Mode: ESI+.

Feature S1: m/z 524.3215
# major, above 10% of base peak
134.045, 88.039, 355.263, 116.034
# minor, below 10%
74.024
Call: Composition C28H46NO8+; not identified further. Retention time: 4.5 min.
Fragment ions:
  74.024 = C2H4NO2+
  88.039 = C3H6NO2+
  116.034 = C4H6NO3+
  134.045 = C4H8NO4+
  355.263 = C24H35O2+

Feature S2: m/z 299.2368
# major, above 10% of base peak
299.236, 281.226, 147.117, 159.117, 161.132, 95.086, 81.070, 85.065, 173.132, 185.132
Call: Neutral formula C21H32O2 ([M+H-H2O]+); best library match pregnenolone, SMILES CC(=O)C1CCC2C3CC=C4CC(O)CCC4(C)C3CCC12C. (Lipids and lipid-like molecules > Steroids and steroid derivatives). Retention time: 4.5 min.
Fragment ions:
  81.070 = C6H9+
  85.065 = C5H9O+
  95.086 = C7H11+
  147.117 = C11H15+
  159.117 = C12H15+
  161.132 = C12H17+
  173.132 = C13H17+
  185.132 = C14H17+
  281.226 = C21H29+ loss of H2O
  299.236 = precursor

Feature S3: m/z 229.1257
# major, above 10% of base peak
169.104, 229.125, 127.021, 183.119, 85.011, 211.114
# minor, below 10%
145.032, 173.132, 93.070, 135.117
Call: Composition C12H21O2S+; not identified further. Retention time: 4.5 min.
Fragment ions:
  85.011 = C4H5S+
  93.070 = C7H9+
  127.021 = C6H7OS+
  145.032 = C6H9O2S+ loss of C6H12
  169.104 = C10H17S+ loss of C2H4O2
  183.119 = C11H19S+ loss of CH2O2
  211.114 = C12H19OS+ loss of H2O
  229.125 = precursor

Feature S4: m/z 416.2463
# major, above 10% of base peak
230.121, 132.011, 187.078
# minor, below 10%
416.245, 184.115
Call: Best formula C21H37NO5S as [M+H]+; not identified further. Retention time: 4.5 min.
Fragment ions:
  132.011 = C4H6NO2S+
  184.115 = C10H18NS+
  187.078 = C9H15O2S+
  230.121 = C11H20NO2S+
  416.245 = precursor

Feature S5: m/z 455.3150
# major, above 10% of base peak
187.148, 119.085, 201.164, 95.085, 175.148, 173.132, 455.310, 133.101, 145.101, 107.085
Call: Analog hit: a known compound | C=C(C)C1CCC2(C(=O)O)CCC3(C)C(CCC4C5(C)CCC(=O)C(C)(C)C5C(O)CC43C)C12 | [M+H]+ | delta -16.0313 | -CH4. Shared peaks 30, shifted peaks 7. Formula C29H42O4, [M+H]+. The scaffold is a hypothesis. Retention time: 4.5 min.
Fragment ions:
  95.085 = C7H11+
  107.085 = C8H11+
  119.085 = C9H11+
  133.101 = C10H13+
  145.101 = C11H13+
  173.132 = C13H17+
  175.148 = C13H19+
  187.148 = C14H19+
  201.164 = C15H21+
  455.310 = precursor

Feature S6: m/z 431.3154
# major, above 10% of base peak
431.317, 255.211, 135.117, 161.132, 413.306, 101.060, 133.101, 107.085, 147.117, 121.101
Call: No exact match. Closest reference: Tigogenin, CC1CCC2(OC1)OC1CC3C4CCC5CC(O)CCC5(C)C4CCC3(C)C1C2C ([M+H-H2O]+ 399.3258), shifted by +31.9898 (+O2). (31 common, 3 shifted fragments) Ion formula C27H43O4+. Suggests two more oxygens. The formula is firmer than the structure. Retention time: 4.7 min.
Fragment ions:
  101.060 = C5H9O2+
  107.085 = C8H11+
  133.101 = C10H13+
  147.117 = C11H15+
  161.132 = C12H17+
  255.211 = C19H27+
  413.306 = C27H41O3+ loss of H2O
  431.317 = precursor

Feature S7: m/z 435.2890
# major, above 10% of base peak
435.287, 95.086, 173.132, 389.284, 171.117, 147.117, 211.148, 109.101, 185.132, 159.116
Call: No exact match. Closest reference: a known compound, CC(C)=CC1CC(C2CCC3(C)C4=CCC5C(C)(C)C(O)CCC5(C)C4CC(C=O)=C23)C(O)O1 ([M+H-2H2O]+ 433.3101), shifted by +1.9793 (+O -CH2). 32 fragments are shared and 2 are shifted. Ion formula C29H39O3+. The formula is firmer than the structure. Retention time: 4.7 min.
Fragment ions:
  95.086 = C7H11+
  109.101 = C8H13+
  147.117 = C11H15+
  159.116 = C12H15+
  171.117 = C13H15+
  173.132 = C13H17+
  185.132 = C14H17+
  211.148 = C16H19+
  389.284 = C28H37O+ loss of CH2O2
  435.287 = precursor

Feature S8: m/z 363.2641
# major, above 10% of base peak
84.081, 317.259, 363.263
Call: Composition C21H35N2O3+; not identified further. Retention time: 4.8 min.
Fragment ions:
  84.081 = C5H10N+
  317.259 = C20H33N2O+ loss of CH2O2
  363.263 = precursor

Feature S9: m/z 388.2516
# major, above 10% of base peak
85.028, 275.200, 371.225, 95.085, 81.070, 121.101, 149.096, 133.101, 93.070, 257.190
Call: Composition C20H38NO4S+; not identified further. This ion alone may not settle the call. Retention time: 4.8 min.
Fragment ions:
  81.070 = C6H9+
  85.028 = C4H5O2+
  93.070 = C7H9+
  95.085 = C7H11+
  133.101 = C10H13+
  149.096 = C10H13O+
  257.190 = C18H25O+
  275.200 = C18H27O2+
  371.225 = C20H35O4S+ loss of NH3

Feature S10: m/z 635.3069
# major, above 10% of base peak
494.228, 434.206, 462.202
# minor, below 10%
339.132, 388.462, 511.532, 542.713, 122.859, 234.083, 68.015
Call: Not annotated. Retention time: 4.9 min.

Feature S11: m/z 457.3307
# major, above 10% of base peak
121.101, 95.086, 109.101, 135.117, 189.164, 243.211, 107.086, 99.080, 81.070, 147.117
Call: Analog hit: 3-Hydroxy-11-ursen-28,13-olide | CC1CCC23CCC4(C)C5(C)CCC6C(C)(C)C(O)CCC6(C)C5C=CC4(OC2=O)C3C1C | [M+H]+ | delta +1.9793 | +O -CH2. 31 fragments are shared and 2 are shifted. So [M+H]+ of C29H44O4. The scaffold is a hypothesis. Retention time: 5.0 min.
Fragment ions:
  81.070 = C6H9+
  95.086 = C7H11+
  107.086 = C8H11+
  109.101 = C8H13+
  147.117 = C11H15+
  189.164 = C14H21+
  243.211 = C18H27+

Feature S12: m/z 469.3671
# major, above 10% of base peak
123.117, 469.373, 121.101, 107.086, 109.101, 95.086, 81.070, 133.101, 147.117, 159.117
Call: Level 3: C31H48O3 | [M+H]+ | methyl betulonate or isomer | C=C(C)C1CCC2(C(=O)OC)CCC3(C)C(CCC4C5(C)CCC(=O)C(C)(C)C5CCC43C)C12 Ambiguous: Dehydroeburicoic acid (C=C(CCC(C(=O)O)C1CCC2(C)C3=CCC4C(C)(CCC(O)C4(C)C)C3=CCC12C)C(C)C) fits too. Retention time: 5.0 min.
Fragment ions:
  81.070 = C6H9+
  95.086 = C7H11+
  107.086 = C8H11+
  109.101 = C8H13+
  123.117 = C9H15+
  133.101 = C10H13+
  147.117 = C11H15+
  159.117 = C12H15+

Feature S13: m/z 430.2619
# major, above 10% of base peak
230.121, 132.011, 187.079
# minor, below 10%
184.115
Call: The ion is best explained as C22H40NO5S+. Retention time: 5.1 min.
Fragment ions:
  132.011 = C4H6NO2S+
  184.115 = C10H18NS+
  187.079 = C9H15O2S+
  230.121 = C11H20NO2S+

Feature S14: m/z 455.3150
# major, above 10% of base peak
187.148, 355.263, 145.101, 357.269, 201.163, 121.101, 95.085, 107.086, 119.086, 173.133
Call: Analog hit: 3-O-acetyl-11-hydroxy-beta-boswellic acid | CC(=O)OC1CCC2(C)C(CCC3(C)C2C(O)C=C2C4C(C)C(C)CCC4(C)CCC23C)C1(C)C(=O)O | [M+H-H2O]+ | delta -42.0470 | -C3H6. (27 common, 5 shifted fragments) That gives C29H43O4+. Treat the relationship as a lead only. Retention time: 5.2 min.
Fragment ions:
  95.085 = C7H11+
  107.086 = C8H11+
  119.086 = C9H11+
  145.101 = C11H13+
  173.133 = C13H17+
  187.148 = C14H19+
  201.163 = C15H21+

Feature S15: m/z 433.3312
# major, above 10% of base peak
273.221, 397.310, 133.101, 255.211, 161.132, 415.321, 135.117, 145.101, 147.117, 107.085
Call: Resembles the [M+H]+ spectrum of Tigogenin (CC1CCC2(OC1)OC1CC3C4CCC5CC(O)CCC5(C)C4CCC3(C)C1C2C, m/z 417.3363); the precursor differs by +O. 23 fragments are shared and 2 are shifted. Ion C27H45O4+, neutral C27H44O4. The scaffold is a hypothesis. Retention time: 5.3 min.
Fragment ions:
  107.085 = C8H11+
  133.101 = C10H13+
  145.101 = C11H13+
  147.117 = C11H15+
  161.132 = C12H17+
  255.211 = C19H27+
  273.221 = C19H29O+

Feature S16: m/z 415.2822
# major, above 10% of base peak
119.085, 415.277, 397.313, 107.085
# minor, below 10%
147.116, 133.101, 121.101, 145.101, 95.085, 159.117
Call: Likely formula C24H40O4 ([M+Na]+, ion C24H40NaO4+). Likely class: Steroids and steroid derivatives. Retention time: 5.4 min.
Fragment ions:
  95.085 = C7H11+
  107.085 = C8H11+
  119.085 = C9H11+
  133.101 = C10H13+
  145.101 = C11H13+
  147.116 = C11H15+
  159.117 = C12H15+
  415.277 = precursor

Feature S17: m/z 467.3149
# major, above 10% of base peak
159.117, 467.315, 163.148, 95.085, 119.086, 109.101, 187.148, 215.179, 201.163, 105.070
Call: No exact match. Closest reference: 3-O-acetyl-11-hydroxy-beta-boswellic acid, CC(=O)OC1CCC2(C)C(CCC3(C)C2C(O)C=C2C4C(C)C(C)CCC4(C)CCC23C)C1(C)C(=O)O ([M+H-H2O]+ 497.3625), shifted by -30.0470 (-C2H6). (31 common, 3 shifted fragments) That gives C30H43O4+. Treat the relationship as a lead only. Retention time: 5.6 min.
Fragment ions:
  95.085 = C7H11+
  105.070 = C8H9+
  109.101 = C8H13+
  119.086 = C9H11+
  159.117 = C12H15+
  163.148 = C12H19+
  187.148 = C14H19+
  201.163 = C15H21+
  215.179 = C16H23+
  467.315 = precursor

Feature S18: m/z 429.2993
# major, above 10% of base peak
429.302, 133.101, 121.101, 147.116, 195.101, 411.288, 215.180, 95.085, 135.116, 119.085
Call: Unknown. Retention time: 5.7 min.

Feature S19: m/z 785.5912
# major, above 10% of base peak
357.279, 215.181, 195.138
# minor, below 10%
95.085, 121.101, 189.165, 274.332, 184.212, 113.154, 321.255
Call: Composition C48H81O8+; not identified further. Retention time: 5.8 min.
Fragment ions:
  95.085 = C7H11+
  195.138 = C12H19O2+
  357.279 = C24H37O2+

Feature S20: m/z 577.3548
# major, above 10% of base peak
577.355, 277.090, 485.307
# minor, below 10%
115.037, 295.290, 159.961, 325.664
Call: Unassigned. Retention time: 5.9 min.

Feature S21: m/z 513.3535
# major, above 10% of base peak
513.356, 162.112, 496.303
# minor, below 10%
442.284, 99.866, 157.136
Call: Unassigned. Retention time: 5.9 min.

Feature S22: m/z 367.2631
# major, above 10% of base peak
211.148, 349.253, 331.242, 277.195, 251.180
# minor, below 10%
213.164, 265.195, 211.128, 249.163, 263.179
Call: Composition C25H35O2+; not identified further. Retention time: 6.0 min.
Fragment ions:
  211.148 = C16H19+
  213.164 = C16H21+
  249.163 = C19H21+
  251.180 = C19H23+
  263.179 = C20H23+
  265.195 = C20H25+
  277.195 = C21H25+ loss of C4H10O2
  331.242 = C25H31+ loss of 2 H2O

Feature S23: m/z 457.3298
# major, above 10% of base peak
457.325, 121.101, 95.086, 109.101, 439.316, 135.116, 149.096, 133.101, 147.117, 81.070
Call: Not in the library, but it fragments like Platanic acid (CC(=O)C1CCC2(C(=O)O)CCC3(C)C(CCC4C5(C)CCC(O)C(C)(C)C5CCC43C)C12) offset by -2.0157 = -H2. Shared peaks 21, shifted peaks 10. Likely C29H44O4, observed as [M+H]+. The link is tentative. Retention time: 6.3 min.
Fragment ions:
  81.070 = C6H9+
  95.086 = C7H11+
  109.101 = C8H13+
  133.101 = C10H13+
  147.117 = C11H15+

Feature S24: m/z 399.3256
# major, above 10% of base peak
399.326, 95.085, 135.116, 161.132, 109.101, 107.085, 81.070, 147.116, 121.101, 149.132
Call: Level 3: related to the [M+H-H2O]+ ion of 24(S)-hydroxycholesterol, CC(C)C(O)CCC(C)C1CCC2C3CC=C4CC(O)CCC4(C)C3CCC12C, with +O -H2 (+13.9793 Da). (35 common, 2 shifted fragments) That gives C27H43O2+. Suggests CH2 oxidized to a carbonyl. The scaffold is a hypothesis. Retention time: 6.7 min.
Fragment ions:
  81.070 = C6H9+
  95.085 = C7H11+
  107.085 = C8H11+
  109.101 = C8H13+
  147.116 = C11H15+
  149.132 = C11H17+
  161.132 = C12H17+
  399.326 = precursor

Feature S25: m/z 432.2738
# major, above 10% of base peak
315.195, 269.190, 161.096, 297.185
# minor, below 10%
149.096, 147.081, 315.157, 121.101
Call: Likely formula C25H34O5 ([M+NH4]+, ion C25H38NO5+). Retention time: 6.7 min.
Fragment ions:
  147.081 = C10H11O+
  149.096 = C10H13O+
  161.096 = C11H13O+
  269.190 = C19H25O+
  297.185 = C20H25O2+
  315.195 = C20H27O3+

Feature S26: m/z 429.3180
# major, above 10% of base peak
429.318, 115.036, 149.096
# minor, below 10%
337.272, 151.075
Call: Likely formula C22H46O6 ([M+Na]+, ion C22H46NaO6+). Retention time: 6.9 min.
Fragment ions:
  115.036 = C3H8NaO3+
  149.096 = C10H13O+
  151.075 = C9H11O2+
  337.272 = C19H38NaO3+ loss of C3H8O3
  429.318 = precursor

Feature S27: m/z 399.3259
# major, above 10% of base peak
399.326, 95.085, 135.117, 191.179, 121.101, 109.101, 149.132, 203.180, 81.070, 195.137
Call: Level 3: related to the [M+H-2H2O]+ ion of Obeticholic acid, CCC1C(O)C2C3CCC(C(C)CCC(=O)O)C3(C)CCC2C2(C)CCC(O)CC12, with +CH2 (+14.0157 Da). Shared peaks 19, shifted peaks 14. That gives C27H43O2+. Likely change: one more CH2 (methylated form or homolog). The link is tentative. Retention time: 7.1 min.
Fragment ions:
  81.070 = C6H9+
  95.085 = C7H11+
  109.101 = C8H13+
  149.132 = C11H17+
  191.179 = C14H23+
  195.137 = C12H19O2+
  203.180 = C15H23+
  399.326 = precursor

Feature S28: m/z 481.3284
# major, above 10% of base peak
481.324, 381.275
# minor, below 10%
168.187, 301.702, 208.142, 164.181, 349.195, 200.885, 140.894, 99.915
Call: Not annotated. Retention time: 7.5 min.

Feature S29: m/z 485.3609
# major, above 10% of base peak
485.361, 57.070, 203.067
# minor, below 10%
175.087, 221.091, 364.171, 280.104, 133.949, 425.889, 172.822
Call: No annotation. Retention time: 7.7 min.

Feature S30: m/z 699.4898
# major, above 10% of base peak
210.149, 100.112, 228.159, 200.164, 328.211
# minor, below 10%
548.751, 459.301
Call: [M+NH4]+ of Enniatin A (C36H63N3O9); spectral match. CCC(C)C1C(=O)OC(C(C)C)C(=O)N(C)C(C(C)CC)C(=O)OC(C(C)C)C(=O)N(C)C(C(C)CC)C(=O)OC(C(C)C)C(=O)N1C A positional isomer or stereoisomer could give the same spectrum. Class: Organic acids and derivatives > Peptidomimetics. Retention time: 8.0 min.
Fragment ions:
  100.112 = C6H14N+
  200.164 = C11H22NO2+
  210.149 = C12H20NO2+
  228.159 = C12H22NO3+
  328.211 = C17H30NO5+

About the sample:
Source given for the study: environmental samples
Acquired on: Q Exactive
Method: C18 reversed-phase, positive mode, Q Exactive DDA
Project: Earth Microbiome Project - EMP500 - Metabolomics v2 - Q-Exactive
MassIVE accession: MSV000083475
